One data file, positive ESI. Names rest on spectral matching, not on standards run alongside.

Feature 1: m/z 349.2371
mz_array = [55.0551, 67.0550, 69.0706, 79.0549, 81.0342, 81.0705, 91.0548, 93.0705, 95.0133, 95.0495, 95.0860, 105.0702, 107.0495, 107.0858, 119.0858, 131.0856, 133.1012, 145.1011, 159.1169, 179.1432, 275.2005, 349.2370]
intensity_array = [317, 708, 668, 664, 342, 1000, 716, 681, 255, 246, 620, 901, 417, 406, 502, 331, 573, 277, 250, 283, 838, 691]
annotation = ["C4H7+", "C5H7+", "C5H9+", "C6H7+", "C5H5O+", "C6H9+", "C7H7+", "C7H9+", "C5H3O2+", "C6H7O+", "C7H11+", "C8H9+", "C7H7O+", "C8H11+", "C9H11+", "C10H11+", "C10H13+", "C11H13+", "C12H15+", "C12H19O+", "C18H27O2+ (C3H6O2 lost)", "precursor"]
Interpretation: Composition C21H33O4+; not identified further. (p = 1.00). CE 27.5.
Possible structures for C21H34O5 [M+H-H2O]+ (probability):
  0.38 CCC=CCC1C(=O)C=CC1CCCCCCCC(=O)OCC(O)CO
  0.62 other

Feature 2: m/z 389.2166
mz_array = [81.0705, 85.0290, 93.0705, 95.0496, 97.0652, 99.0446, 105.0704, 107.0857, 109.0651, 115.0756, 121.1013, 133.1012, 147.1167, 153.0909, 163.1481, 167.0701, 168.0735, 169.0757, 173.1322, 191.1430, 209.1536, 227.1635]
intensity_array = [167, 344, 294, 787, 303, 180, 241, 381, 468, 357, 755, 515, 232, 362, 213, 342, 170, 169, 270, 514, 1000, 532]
annotation = ["C6H9+", "C4H5O2+", "C7H9+", "C6H7O+", "C6H9O+", "C5H7O2+", "C8H9+", "C8H11+", "C7H9O+", "C6H11O2+", "C9H13+", "C10H13+", "C11H15+", "C9H13O2+", "C12H19+", "C9H11O3+", "", "", "C13H17+", "C13H19O+", "C13H21O2+", "C13H23O3+"]
Interpretation: C19H33O8+; most likely C19H32O8 as [M+H]+. No structure assigned. (p = 0.93). CE 27.5.

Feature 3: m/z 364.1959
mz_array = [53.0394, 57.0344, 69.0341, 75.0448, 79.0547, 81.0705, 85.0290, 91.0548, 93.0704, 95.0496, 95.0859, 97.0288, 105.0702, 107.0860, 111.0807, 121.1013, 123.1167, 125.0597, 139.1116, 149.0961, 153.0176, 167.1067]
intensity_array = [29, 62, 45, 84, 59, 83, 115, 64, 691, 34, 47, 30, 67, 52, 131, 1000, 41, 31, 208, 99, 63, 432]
annotation = ["C4H5+", "C3H5O+", "C4H5O+", "C3H7O2+", "C6H7+", "C6H9+", "C4H5O2+", "C7H7+", "C7H9+", "C6H7O+", "C7H11+", "C5H5O2+", "C8H9+", "C8H11+", "C7H11O+", "C9H13+", "C9H15+", "C7H9O2+", "C9H15O+", "C10H13O+", "", "C10H15O2+"]
Interpretation: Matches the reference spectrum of [(2S,3R,4S,5S,6R)-3,4,5-trihydroxy-6-(hydroxymethyl)oxan-2-yl] (2E,6E)-8-hydroxy-2,6-dimethylocta-2,6-dienoate. Formula C16H26O8, ion [M+NH4]+, structure CC(=CCO)CCC=C(C)C(=O)OC1OC(CO)C(O)C(O)C1O. No standard was run, so an isomer is possible. (Prenol lipids). CE 27.5.

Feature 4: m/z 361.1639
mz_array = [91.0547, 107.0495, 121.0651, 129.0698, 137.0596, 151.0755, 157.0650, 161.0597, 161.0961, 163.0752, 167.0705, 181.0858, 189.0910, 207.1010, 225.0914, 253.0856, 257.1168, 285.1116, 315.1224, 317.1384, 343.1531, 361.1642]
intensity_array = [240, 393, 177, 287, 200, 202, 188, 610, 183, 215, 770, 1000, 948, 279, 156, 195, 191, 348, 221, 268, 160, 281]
annotation = ["C7H7+", "C7H7O+", "C8H9O+", "C10H9+", "C8H9O2+", "C9H11O2+", "C11H9O+", "C10H9O2+", "C11H13O+", "C10H11O2+", "C9H11O3+", "C10H13O3+", "C12H13O2+", "C12H15O3+", "C15H13O2+", "", "C16H17O3+", "C17H17O4+ (C3H8O2 lost)", "C18H19O5+ (C2H6O lost)", "C18H21O5+ (C2H4O lost)", "C20H23O5+ (H2O lost)", "precursor"]
Interpretation: Composition C20H25O6+; not identified further. (p = 1.00). CE 27.5.

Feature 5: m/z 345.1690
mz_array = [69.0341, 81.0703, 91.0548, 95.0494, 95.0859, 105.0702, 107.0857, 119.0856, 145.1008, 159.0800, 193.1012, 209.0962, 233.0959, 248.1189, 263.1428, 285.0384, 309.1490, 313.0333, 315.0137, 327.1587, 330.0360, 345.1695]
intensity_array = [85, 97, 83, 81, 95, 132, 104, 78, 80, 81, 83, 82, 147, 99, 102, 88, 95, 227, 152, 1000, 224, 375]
annotation = ["C4H5O+", "C6H9+", "C7H7+", "C6H7O+", "C7H11+", "C8H9+", "C8H11+", "C9H11+", "C11H13+", "C11H11O+", "C15H13+", "C15H13O+", "C17H13O+", "", "C19H19O+ (CH6O4 lost)", "", "C20H21O3+ (2 H2O lost)", "", "", "C20H23O4+ (H2O lost)", "", "precursor"]
Interpretation: Composition C20H25O5+; not identified further. (p = 0.96). CE 27.5.

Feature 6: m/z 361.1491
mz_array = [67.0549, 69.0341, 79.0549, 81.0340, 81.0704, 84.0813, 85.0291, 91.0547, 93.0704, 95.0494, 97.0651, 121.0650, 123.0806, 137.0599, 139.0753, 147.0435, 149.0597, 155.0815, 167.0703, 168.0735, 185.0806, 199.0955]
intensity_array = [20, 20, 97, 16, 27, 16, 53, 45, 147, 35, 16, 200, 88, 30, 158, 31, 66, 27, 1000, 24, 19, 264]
annotation = ["", "", "C6H7+", "", "", "", "C4H5O2+", "C7H7+", "C7H9+", "", "", "C8H9O+", "C8H11O+", "", "C8H11O2+", "", "C9H9O2+", "", "C9H11O3+", "", "", ""]
Interpretation: C16H25O9+; most likely C16H24O9 as [M+H]+. No structure assigned. (p = 0.95). CE 27.5.
Possible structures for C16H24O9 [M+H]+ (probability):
  0.13 COC(=O)C1=COC(OC2OC(CO)C(O)C(O)C2O)C2CCCC12 (in silico)
  0.87 other

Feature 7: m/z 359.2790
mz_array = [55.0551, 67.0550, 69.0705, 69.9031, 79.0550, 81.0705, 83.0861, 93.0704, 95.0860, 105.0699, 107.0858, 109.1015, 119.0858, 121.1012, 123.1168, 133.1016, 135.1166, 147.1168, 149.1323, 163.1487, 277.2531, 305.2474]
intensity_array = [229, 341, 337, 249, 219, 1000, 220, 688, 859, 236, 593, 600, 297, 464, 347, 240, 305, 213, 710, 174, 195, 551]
annotation = ["C4H7+", "C5H7+", "C5H9+", "", "C6H7+", "C6H9+", "C6H11+", "C7H9+", "C7H11+", "C8H9+", "C8H11+", "C8H13+", "C9H11+", "C9H13+", "C9H15+", "C10H13+", "C10H15+", "C11H15+", "C11H17+", "C12H19+", "C19H33O+ (CH6O4 lost)", "C20H33O2+ (3 H2O lost)"]
Interpretation: C20H39O5+; most likely C20H38O5 as [M+H]+. No structure assigned. (p = 0.72). CE 27.5.

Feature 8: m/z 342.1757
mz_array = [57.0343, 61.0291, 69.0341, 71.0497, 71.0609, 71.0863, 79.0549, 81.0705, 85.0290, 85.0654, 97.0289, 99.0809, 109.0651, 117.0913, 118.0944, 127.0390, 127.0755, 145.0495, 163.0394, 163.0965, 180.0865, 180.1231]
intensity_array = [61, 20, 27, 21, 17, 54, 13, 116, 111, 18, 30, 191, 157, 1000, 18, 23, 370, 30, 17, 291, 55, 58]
annotation = ["C3H5O+", "", "", "", "", "C5H11+", "", "C6H9+", "C4H5O2+", "", "", "C6H11O+", "C7H9O+", "C6H13O2+", "", "", "C7H11O2+", "", "", "C7H15O4+", "C6H14NO5+", "C7H18NO4+"]
Interpretation: C13H28NO9+; most likely C13H24O9 as [M+NH4]+. No structure assigned. Likely class: Fatty Acyls. (p = 0.97). CE 27.5.

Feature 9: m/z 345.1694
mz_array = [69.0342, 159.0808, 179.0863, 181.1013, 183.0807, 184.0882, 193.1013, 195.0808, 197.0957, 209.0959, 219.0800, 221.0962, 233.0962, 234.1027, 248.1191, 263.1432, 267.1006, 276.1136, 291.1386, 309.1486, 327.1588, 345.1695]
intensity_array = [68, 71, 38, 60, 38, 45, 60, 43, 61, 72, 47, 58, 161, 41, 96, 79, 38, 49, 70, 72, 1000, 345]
annotation = ["C4H5O+", "C11H11O+", "", "C14H13+", "", "", "C15H13+", "C14H11O+", "C14H13O+", "C15H13O+", "", "", "C17H13O+", "", "", "C19H19O+ (CH6O4 lost)", "", "", "C20H19O2+ (3 H2O lost)", "C20H21O3+ (2 H2O lost)", "C20H23O4+ (H2O lost)", "precursor"]
Interpretation: Composition C20H25O5+; not identified further. (p = 0.99). CE 27.5.

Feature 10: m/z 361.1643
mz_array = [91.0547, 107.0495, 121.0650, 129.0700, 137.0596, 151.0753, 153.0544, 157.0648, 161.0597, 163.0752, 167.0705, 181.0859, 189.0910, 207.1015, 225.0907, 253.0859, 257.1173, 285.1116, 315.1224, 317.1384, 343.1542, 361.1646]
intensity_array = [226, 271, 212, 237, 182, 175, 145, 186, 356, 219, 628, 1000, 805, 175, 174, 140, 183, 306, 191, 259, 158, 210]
annotation = ["C7H7+", "C7H7O+", "C8H9O+", "C10H9+", "C8H9O2+", "C9H11O2+", "C8H9O3+", "C11H9O+", "C10H9O2+", "C10H11O2+", "C9H11O3+", "C10H13O3+", "C12H13O2+", "C12H15O3+", "C15H13O2+", "", "C16H17O3+", "C17H17O4+ (C3H8O2 lost)", "C18H19O5+ (C2H6O lost)", "C18H21O5+ (C2H4O lost)", "C20H23O5+ (H2O lost)", "precursor"]
Interpretation: Composition C20H25O6+; not identified further. (p = 1.00). CE 27.5.

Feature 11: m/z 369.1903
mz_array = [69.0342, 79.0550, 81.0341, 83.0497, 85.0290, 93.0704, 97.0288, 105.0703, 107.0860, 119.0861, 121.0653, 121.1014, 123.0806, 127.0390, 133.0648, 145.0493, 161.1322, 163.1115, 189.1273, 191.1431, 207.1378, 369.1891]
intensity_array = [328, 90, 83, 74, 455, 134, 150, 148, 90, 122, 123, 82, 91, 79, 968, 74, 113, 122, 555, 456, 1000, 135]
annotation = ["C4H5O+", "C6H7+", "C5H5O+", "C5H7O+", "C4H5O2+", "C7H9+", "C5H5O2+", "C8H9+", "C8H11+", "C9H11+", "C8H9O+", "C9H13+", "C8H11O+", "C6H7O3+", "C9H9O+", "C6H9O4+", "C12H17+", "C11H15O+", "C13H17O+", "C13H19O+", "C13H19O2+", "precursor"]
Interpretation: Composition C19H29O7+; not identified further. (p = 0.99). CE 27.5.

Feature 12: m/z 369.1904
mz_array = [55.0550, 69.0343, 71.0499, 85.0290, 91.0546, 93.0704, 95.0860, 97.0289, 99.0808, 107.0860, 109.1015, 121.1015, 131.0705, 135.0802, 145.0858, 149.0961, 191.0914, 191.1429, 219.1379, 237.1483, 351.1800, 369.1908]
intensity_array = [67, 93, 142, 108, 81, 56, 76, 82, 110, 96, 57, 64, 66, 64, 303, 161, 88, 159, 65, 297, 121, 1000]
annotation = ["C4H7+", "C4H5O+", "C4H7O+", "C4H5O2+", "C7H7+", "C7H9+", "C7H11+", "C5H5O2+", "C6H11O+", "C8H11+", "C8H13+", "C9H13+", "C6H11O3+", "C9H11O+", "C7H13O3+", "C10H13O+", "C8H15O5+", "C13H19O+", "C14H19O2+", "C14H21O3+", "C19H27O6+ (H2O lost)", "precursor"]
Interpretation: C19H29O7+; most likely C19H28O7 as [M+H]+. No structure assigned. (p = 0.82). CE 27.5.

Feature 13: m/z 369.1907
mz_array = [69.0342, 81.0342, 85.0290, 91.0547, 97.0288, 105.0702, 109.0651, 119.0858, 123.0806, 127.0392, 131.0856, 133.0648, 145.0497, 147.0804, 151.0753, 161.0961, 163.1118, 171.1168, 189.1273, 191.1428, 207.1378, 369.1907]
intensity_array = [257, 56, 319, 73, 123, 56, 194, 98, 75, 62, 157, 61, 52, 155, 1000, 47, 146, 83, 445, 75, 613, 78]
annotation = ["C4H5O+", "C5H5O+", "C4H5O2+", "C7H7+", "C5H5O2+", "C8H9+", "C7H9O+", "C9H11+", "C8H11O+", "C6H7O3+", "C10H11+", "C9H9O+", "C6H9O4+", "C10H11O+", "C9H11O2+", "C11H13O+", "C11H15O+", "C13H15+", "C13H17O+", "C13H19O+", "C13H19O2+", "precursor"]
Interpretation: Composition C19H29O7+; not identified further. (p = 0.95). CE 27.5.

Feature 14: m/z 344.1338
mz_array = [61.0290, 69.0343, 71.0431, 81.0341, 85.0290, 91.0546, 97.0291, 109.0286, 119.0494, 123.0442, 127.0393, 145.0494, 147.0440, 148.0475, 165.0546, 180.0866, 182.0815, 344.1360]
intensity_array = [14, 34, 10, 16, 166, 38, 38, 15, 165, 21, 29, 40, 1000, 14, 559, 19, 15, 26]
annotation = ["", "", "", "", "C4H5O2+", "", "", "", "C8H7O+", "", "", "C6H9O4+", "C9H7O2+", "", "C9H9O3+", "", "", "precursor"]
Interpretation: C15H22NO8+; most likely C15H18O8 as [M+NH4]+. No structure assigned. Likely class: Organooxygen compounds. (p = 1.00). CE 27.5.
Possible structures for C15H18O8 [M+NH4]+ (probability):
  0.30 O=C(O)C=Cc1ccc(OC2OC(CO)C(O)C(O)C2O)cc1
  0.08 Coumaroyl Hexoside, O=C(C=Cc1ccc(O)cc1)OC1OC(CO)C(O)C(O)C1O
  0.05 O=C(O)C=Cc1ccccc1OC1OC(CO)C(O)C(O)C1O
  0.57 other

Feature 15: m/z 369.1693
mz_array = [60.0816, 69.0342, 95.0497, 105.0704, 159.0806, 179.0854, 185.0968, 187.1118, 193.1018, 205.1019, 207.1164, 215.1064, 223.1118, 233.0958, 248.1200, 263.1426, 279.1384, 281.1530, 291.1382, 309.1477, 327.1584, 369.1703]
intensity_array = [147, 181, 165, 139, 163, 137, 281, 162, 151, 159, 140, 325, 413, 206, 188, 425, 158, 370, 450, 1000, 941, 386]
annotation = ["", "C4H5O+", "C6H7O+", "C8H9+", "C11H11O+", "C14H11+", "C13H13O+", "C13H15O+", "C15H13+", "C16H13+", "C16H15+", "C14H15O2+", "C16H15O+", "C17H13O+", "C18H16O+•", "C19H19O+", "C19H19O2+ (C3H6O3 lost)", "C19H21O2+ (C3H4O3 lost)", "C20H19O2+ (C2H6O3 lost)", "C20H21O3+ (C2H4O2 lost)", "C20H23O4+ (C2H2O lost)", "precursor"]
Interpretation: Composition C22H25O5+; not identified further. (p = 0.98). CE 27.5.

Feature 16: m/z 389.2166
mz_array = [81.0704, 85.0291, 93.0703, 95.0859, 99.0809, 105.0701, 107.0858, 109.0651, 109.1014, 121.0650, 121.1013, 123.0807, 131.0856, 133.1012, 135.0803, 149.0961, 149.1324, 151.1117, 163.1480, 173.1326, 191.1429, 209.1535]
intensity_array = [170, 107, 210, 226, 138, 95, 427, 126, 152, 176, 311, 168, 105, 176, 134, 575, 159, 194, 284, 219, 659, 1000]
annotation = ["C6H9+", "C4H5O2+", "C7H9+", "C7H11+", "C6H11O+", "C8H9+", "C8H11+", "C7H9O+", "C8H13+", "C8H9O+", "C9H13+", "C8H11O+", "C10H11+", "C10H13+", "C9H11O+", "C10H13O+", "C11H17+", "C10H15O+", "C12H19+", "C13H17+", "C13H19O+", "C13H21O2+"]
Interpretation: C19H33O8+; most likely C19H32O8 as [M+H]+. No structure assigned. (p = 0.93). CE 27.5.

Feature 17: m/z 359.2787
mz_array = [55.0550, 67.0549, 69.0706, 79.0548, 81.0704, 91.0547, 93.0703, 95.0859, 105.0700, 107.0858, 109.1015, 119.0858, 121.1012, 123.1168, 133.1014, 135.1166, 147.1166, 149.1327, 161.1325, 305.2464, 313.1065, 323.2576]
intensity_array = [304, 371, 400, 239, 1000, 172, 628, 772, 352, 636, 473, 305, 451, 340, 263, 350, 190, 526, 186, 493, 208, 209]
annotation = ["C4H7+", "C5H7+", "C5H9+", "C6H7+", "C6H9+", "C7H7+", "C7H9+", "C7H11+", "C8H9+", "C8H11+", "C8H13+", "C9H11+", "C9H13+", "C9H15+", "C10H13+", "C10H15+", "C11H15+", "C11H17+", "C12H17+", "", "", "C20H35O3+ (2 H2O lost)"]
Interpretation: C20H39O5+; most likely C20H38O5 as [M+H]+. No structure assigned. (p = 0.72). CE 27.5.

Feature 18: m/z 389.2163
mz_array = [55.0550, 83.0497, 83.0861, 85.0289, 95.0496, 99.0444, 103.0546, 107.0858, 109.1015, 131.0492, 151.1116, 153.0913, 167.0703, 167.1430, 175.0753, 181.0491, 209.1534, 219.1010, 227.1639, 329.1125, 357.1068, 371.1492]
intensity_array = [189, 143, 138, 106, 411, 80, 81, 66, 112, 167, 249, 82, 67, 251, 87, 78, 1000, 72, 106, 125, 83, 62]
annotation = ["C4H7+", "C5H7O+", "C6H11+", "C4H5O2+", "C6H7O+", "C5H7O2+", "C8H7+", "C8H11+", "C8H13+", "C9H7O+", "C10H15O+", "C9H13O2+", "C9H11O3+", "C11H19O+", "C11H11O2+", "C9H9O4+", "C13H21O2+", "", "C13H23O3+", "", "", ""]
Interpretation: C19H33O8+; most likely C19H32O8 as [M+H]+. No structure assigned. (p = 0.92). CE 27.5.

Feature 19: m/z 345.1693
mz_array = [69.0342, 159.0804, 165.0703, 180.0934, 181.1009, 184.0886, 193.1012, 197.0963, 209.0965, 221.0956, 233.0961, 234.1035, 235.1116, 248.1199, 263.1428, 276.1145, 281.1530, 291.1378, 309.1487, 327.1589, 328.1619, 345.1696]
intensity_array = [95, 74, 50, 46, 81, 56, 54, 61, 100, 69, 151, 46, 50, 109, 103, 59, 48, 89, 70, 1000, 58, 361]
annotation = ["C4H5O+", "C11H11O+", "C13H9+", "", "C14H13+", "", "C15H13+", "C14H13O+", "C15H13O+", "", "C17H13O+", "", "C17H15O+", "C18H16O+•", "C19H19O+ (CH6O4 lost)", "", "C19H21O2+ (CH2O2 + H2O lost)", "C20H19O2+ (3 H2O lost)", "C20H21O3+ (2 H2O lost)", "C20H23O4+ (H2O lost)", "", "precursor"]
Interpretation: Composition C20H25O5+; not identified further. (p = 0.99). CE 27.5.

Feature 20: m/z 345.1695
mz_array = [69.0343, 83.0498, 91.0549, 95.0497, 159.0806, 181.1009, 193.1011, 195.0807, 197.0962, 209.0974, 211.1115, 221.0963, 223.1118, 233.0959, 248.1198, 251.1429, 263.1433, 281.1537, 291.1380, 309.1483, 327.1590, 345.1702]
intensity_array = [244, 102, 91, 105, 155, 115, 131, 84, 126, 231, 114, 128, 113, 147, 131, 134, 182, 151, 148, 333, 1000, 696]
annotation = ["C4H5O+", "C5H7O+", "C7H7+", "C6H7O+", "C11H11O+", "C14H13+", "C15H13+", "C14H11O+", "C14H13O+", "", "C15H15O+", "", "C16H15O+", "C17H13O+", "C18H16O+•", "C18H19O+ (C2H6O4 lost)", "C19H19O+ (CH6O4 lost)", "C19H21O2+ (CH2O2 + H2O lost)", "C20H19O2+ (3 H2O lost)", "C20H21O3+ (2 H2O lost)", "C20H23O4+ (H2O lost)", "precursor"]
Interpretation: Composition C20H25O5+; not identified further. (p = 0.99). CE 27.5.

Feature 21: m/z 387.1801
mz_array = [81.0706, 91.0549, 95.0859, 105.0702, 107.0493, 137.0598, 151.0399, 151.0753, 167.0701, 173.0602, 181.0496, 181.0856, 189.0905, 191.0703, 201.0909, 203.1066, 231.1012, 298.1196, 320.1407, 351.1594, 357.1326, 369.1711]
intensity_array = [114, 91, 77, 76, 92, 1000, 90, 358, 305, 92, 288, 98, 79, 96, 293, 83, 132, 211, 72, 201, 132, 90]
annotation = ["C6H9+", "C7H7+", "C7H11+", "C8H9+", "C7H7O+", "C8H9O2+", "C8H7O3+", "C9H11O2+", "C9H11O3+", "C11H9O2+", "C9H9O4+", "C10H13O3+", "C12H13O2+", "C11H11O3+", "C13H13O2+", "C13H15O2+", "C14H15O3+", "C18H18O4+•", "", "C22H23O4+ (2 H2O lost)", "C20H21O6+ (C2H6 lost)", "C22H25O5+ (H2O lost)"]
Interpretation: Composition C22H27O6+; not identified further. Likely class: Furanoid lignans. (p = 1.00). CE 27.5.

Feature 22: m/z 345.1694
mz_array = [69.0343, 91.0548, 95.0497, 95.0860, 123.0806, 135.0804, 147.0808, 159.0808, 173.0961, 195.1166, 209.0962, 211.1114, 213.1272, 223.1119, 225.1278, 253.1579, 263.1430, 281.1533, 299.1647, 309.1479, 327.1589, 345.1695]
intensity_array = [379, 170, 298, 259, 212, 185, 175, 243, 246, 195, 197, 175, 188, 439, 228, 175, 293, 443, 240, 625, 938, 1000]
annotation = ["C4H5O+", "C7H7+", "C6H7O+", "C7H11+", "C8H11O+", "C9H11O+", "C10H11O+", "C11H11O+", "C12H13O+", "C15H15+", "C15H13O+", "C15H15O+", "C15H17O+", "C16H15O+", "C16H17O+", "", "C19H19O+ (CH6O4 lost)", "C19H21O2+ (CH2O2 + H2O lost)", "C19H23O3+ (CH2O2 lost)", "C20H21O3+ (2 H2O lost)", "C20H23O4+ (H2O lost)", "precursor"]
Interpretation: Composition C20H25O5+; not identified further. (p = 1.00). CE 27.5.

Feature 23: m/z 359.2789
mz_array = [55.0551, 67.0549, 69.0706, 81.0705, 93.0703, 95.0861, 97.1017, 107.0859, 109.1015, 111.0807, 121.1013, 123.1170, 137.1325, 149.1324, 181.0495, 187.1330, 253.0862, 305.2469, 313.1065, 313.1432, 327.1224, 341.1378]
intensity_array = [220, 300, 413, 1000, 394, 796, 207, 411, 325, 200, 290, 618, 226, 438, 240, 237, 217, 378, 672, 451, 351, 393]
annotation = ["C4H7+", "C5H7+", "C5H9+", "C6H9+", "C7H9+", "C7H11+", "C7H13+", "C8H11+", "C8H13+", "C7H11O+", "C9H13+", "C9H15+", "C10H17+", "C11H17+", "", "C10H19O3+", "", "C20H33O2+ (3 H2O lost)", "", "", "", ""]
Interpretation: Composition C20H39O5+; not identified further. (p = 1.00). CE 27.5.

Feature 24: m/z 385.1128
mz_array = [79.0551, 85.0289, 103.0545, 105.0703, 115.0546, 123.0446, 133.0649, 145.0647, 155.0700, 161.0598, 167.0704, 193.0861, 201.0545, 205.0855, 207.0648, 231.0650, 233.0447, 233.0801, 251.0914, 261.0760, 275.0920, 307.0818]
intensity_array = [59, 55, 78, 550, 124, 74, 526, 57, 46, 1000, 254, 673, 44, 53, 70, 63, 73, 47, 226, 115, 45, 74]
annotation = ["C6H7+", "C4H5O2+", "C8H7+", "C8H9+", "C9H7+", "C7H7O2+", "C9H9O+", "C10H9O+", "C8H11O3+", "C10H9O2+", "C9H11O3+", "C11H13O3+", "C12H9O3+", "C12H13O3+", "C11H11O4+", "C13H11O4+", "C12H9O5+", "C13H13O4+", "C13H15O5+", "C14H13O5+", "C15H15O5+", "C15H15O7+ (C2H6O3 lost)"]
Interpretation: C17H21O10+; most likely C17H20O10 as [M+H]+. No structure assigned. (p = 0.95). CE 27.5.

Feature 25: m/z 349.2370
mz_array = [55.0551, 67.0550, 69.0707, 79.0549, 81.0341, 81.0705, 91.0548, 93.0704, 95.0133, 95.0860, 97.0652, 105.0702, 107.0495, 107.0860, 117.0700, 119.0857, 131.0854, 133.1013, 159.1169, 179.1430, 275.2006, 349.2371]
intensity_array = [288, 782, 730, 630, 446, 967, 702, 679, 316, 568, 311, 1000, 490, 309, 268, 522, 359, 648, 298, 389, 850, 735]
annotation = ["C4H7+", "C5H7+", "C5H9+", "C6H7+", "C5H5O+", "C6H9+", "C7H7+", "C7H9+", "C5H3O2+", "C7H11+", "C6H9O+", "C8H9+", "C7H7O+", "C8H11+", "C9H9+", "C9H11+", "C10H11+", "C10H13+", "C12H15+", "C12H19O+", "C18H27O2+ (C3H6O2 lost)", "precursor"]
Interpretation: Composition C21H33O4+; not identified further. (p = 1.00). CE 27.5.
Possible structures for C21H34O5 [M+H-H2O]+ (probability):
  0.38 CCC=CCC1C(=O)C=CC1CCCCCCCC(=O)OCC(O)CO
  0.62 other

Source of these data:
Species named by the depositors: Vernicia fordii
Mass spectrometer: Q Exactive
Dataset: Reference metabolome of Vernicia fordii, several tissues, redundant spectra removed
